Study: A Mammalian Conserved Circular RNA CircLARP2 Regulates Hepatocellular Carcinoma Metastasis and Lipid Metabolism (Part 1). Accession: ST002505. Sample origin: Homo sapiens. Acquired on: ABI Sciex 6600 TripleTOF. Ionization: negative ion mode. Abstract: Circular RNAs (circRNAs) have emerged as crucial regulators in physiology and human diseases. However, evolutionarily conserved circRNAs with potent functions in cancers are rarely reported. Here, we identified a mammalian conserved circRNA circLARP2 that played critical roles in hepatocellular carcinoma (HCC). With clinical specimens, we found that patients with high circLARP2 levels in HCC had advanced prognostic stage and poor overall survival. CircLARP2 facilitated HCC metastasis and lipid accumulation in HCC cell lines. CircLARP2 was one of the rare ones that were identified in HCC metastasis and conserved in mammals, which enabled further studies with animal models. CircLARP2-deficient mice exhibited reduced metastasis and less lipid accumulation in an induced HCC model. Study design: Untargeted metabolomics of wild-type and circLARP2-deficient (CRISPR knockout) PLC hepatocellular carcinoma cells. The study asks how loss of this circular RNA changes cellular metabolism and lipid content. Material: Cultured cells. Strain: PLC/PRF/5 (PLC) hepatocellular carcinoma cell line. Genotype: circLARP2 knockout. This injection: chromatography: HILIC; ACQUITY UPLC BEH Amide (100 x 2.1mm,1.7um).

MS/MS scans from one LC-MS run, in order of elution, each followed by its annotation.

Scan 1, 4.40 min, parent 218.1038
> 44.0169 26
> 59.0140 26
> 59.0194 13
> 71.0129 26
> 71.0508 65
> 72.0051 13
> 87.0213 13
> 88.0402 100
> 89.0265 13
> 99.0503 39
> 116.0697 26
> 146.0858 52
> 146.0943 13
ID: [M-H]- of pantothenic acid (C9H17NO5); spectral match. CC(C)(CO)C(O)C(=O)NCCC(=O)O A positional isomer or stereoisomer could give the same spectrum. (Organic oxygen compounds / Organooxygen compounds)

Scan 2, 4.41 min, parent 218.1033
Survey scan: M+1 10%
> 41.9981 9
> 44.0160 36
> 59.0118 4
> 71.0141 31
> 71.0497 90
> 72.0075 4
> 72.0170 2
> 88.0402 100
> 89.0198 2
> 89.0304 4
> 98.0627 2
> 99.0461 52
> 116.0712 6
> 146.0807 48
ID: Characteristic ions: 41.9981 cyanate. Level 2: pantothenic acid | C9H17NO5 | [M-H]- | O=C(O)CCNC(=O)C(O)C(C)(C)CO. Belongs to Organic oxygen compounds > Organooxygen compounds.

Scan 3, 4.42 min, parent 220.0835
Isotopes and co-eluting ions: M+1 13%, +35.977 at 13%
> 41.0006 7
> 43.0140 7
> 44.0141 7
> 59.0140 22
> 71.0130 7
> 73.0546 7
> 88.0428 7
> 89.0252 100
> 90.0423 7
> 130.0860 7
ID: Fragment formulas: 89.0252 C3H5O3-, 59.0140 C2H3O2-. Likely formula C8H15NO6 ([M-H]-, ion C8H14NO6-).
Chance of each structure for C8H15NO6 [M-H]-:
  0.35 N-Acetyl-D-Mannosamine, CC(=O)NC(C=O)C(O)C(O)C(O)CO
  0.04 3-acetyl-2-amino-3,4,5,6-tetrahydroxyhexanal, CC(=O)C(O)(C(N)C=O)C(O)C(O)CO
  0.03 CC(=O)NC(C(O)C=O)C(O)C(O)CO
  0.58 other
